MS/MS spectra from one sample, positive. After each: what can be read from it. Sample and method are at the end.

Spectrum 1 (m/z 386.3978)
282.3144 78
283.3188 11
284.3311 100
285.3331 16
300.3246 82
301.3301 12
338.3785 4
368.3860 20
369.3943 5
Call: Ion C24H52NO2+, likely [M+H]+ of C24H51NO2; structure open. RT 560 s.

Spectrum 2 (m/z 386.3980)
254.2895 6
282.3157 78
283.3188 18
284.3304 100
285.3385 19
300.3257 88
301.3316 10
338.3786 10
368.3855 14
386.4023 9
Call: Assigned ions: 300.3257 C19H42NO+, 284.3304 C19H42N+. Ion C24H52NO2+, likely [M+H]+ of C24H51NO2; structure open. RT 563 s.

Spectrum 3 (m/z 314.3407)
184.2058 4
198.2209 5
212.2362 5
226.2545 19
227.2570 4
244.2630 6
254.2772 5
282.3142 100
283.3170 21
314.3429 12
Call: Ion C20H44NO+, likely [M+H]+ of C20H43NO; structure open. RT 586 s.

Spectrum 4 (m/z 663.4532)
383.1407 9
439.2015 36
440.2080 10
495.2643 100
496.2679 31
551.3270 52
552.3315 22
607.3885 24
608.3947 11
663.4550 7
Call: [M+H]+ of Tris(2,4-di-tert-butylphenyl)phosphate (C42H63O4P); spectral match. CC(C)(C)c1ccc(OP(=O)(Oc2ccc(C(C)(C)C)cc2C(C)(C)C)Oc2ccc(C(C)(C)C)cc2C(C)(C)C)c(C(C)(C)C)c1. Compound class: Organic acids and derivatives > Organic phosphoric acids and derivatives. RT 613 s.

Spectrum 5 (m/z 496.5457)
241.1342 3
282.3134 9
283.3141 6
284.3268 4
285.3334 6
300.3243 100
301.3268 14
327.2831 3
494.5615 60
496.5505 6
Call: Peaks explained: 300.3243 C19H42NO+, 282.3134 C19H40N+. Composition C33H70NO+; not identified further. RT 671 s.

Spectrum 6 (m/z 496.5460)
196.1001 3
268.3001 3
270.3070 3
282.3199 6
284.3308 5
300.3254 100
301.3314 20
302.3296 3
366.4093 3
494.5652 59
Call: Composition C33H70NO+; not identified further. RT 672 s.

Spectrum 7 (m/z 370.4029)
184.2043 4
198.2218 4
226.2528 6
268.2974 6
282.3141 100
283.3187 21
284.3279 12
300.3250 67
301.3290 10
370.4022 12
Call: Main product ions: 300.3250 C19H42NO+, 282.3141 C19H40N+. Composition C24H52NO+; not identified further. Likely class: Organonitrogen compounds. RT 678 s.

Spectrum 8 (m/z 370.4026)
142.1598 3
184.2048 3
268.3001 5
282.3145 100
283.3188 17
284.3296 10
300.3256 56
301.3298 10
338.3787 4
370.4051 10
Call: Main product ions: 300.3256 C19H42NO+, 282.3145 C19H40N+. Composition C24H52NO+; not identified further. Likely class: Organonitrogen compounds. RT 681 s.

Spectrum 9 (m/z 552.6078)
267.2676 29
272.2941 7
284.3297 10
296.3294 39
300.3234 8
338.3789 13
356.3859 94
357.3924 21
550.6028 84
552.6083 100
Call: Composition C37H78NO+; not identified further. RT 690 s.

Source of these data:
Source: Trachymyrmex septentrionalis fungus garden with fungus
MS platform: maXis
Method: C18 reverse phase, ESI positive, maXis Q-TOF
Extract: dichloromethane-methanol 2:1
Material: fungus garden
Strain: JKS1884
Data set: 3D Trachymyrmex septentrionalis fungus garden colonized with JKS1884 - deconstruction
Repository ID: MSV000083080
